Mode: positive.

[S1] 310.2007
strong (>30%): 310.201 [precursor]
medium (5-30%): 50.021 55.055 [C4H7+] 70.905 84.081 [C5H10N+] 87.044 [C4H7O2+] 98.060 [C5H8NO+] 116.071 [C5H10NO2+ loss of C12H18O2] 216.747 292.190 [C17H26NO3+ loss of H2O]
Which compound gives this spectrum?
The ion is C17H28NO4+. Estimated probability 0.95. Retention 0.6 min.
Structure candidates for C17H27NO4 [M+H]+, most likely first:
Cyclizidine C, CC(C=CC1CC1)=CC1C(O)C(C)(O)C2C(O)C(O)CCN12, p=0.12
something else, p=0.88

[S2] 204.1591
strong (>30%): 101.060 [C5H9O2+ loss of C5H13NO] 158.118 [C8H16NO2+ loss of C2H6O] 204.159 [precursor]
medium (5-30%): 55.055 [C4H7+ loss of C6H15NO3] 69.070 [C5H9+ loss of C5H13NO3] 72.045 [C3H6NO+ loss of C7H16O2] 72.081 [C4H10N+ loss of C6H12O3] 82.065 [C5H8N+ loss of C5H14O3] 84.044 [C4H6NO+ loss of C6H16O2] 84.081 [C5H10N+ loss of C5H12O3] 86.060 [C4H8NO+ loss of C6H14O2] 86.096 [C5H12N+ loss of C5H10O3] 87.044 [C4H7O2+ loss of C6H15NO] 88.039 [C3H6NO2+ loss of C7H16O] 98.060 [C5H8NO+ loss of C5H14O2] 98.096 [C6H12N+ loss of C4H10O3] 100.076 [C5H10NO+ loss of C5H12O2] 102.055 [C4H8NO2+ loss of C6H14O] 112.075 [C6H10NO+ loss of C4H12O2] 126.055 132.102 [C6H14NO2+ loss of C4H8O] 138.055 140.071 140.106 [C8H14NO+ loss of C2H8O2] 144.065 144.102 [C7H14NO2+ loss of C3H8O] 158.060 158.082 158.154 [C9H20NO+ loss of CH2O2] 168.102 168.138 [C10H18NO+ loss of 2 H2O] 186.058 186.074 186.114 186.149 [C10H20NO2+ loss of H2O] 201.985
Annotation?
Ion C10H22NO3+, likely [M+H]+ of C10H21NO3; structure open. Estimated probability 0.95. Retention 0.5 min.

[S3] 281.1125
strong (>30%): 281.113 [precursor]
medium (5-30%): 70.065 [C4H8N+] 101.060 [C5H9O2+ loss of C8H8N2O3] 116.071 [C5H10NO2+ loss of C8H7NO3] 136.062 150.055 [C8H8NO2+ loss of C5H9NO3] 164.071 [C9H10NO2+ loss of C4H7NO3] 209.092 [C10H13N2O3+ loss of C3H4O2] 237.087 [C11H13N2O4+ loss of C2H4O] 263.103 [C13H15N2O4+ loss of H2O]
weak (<5%): 55.054 [C4H7+] 86.060 [C4H8NO+ loss of C9H9NO4] 87.044 [C4H7O2+ loss of C9H10N2O3] 100.076 [C5H10NO+ loss of C8H7NO4] 136.075 [C8H10NO+ loss of C5H7NO4] 150.077 195.076 [C9H11N2O3+ loss of C4H6O2] 234.132 263.135
Identity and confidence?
Precursor ion composition C13H17N2O5+; no structure assigned. Retention 0.4 min.

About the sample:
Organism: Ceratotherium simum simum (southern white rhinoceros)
Mass spectrometer: Q Exactive
Preparation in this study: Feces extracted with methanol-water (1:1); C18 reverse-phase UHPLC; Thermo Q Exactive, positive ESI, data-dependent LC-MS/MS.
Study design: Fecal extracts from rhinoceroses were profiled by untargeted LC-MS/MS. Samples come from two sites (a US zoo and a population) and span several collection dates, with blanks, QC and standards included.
Latitude and longitude as deposited: 32.88 N, 117.23 W
Sex: female
Health: healthy
Material: feces
Method: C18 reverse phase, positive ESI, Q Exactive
Setting: zoo
Extract: methanol-water (1:1)
Study: SD Zoo - Rhino fecal samples 2019
Tags: Rhino, fecal
MassIVE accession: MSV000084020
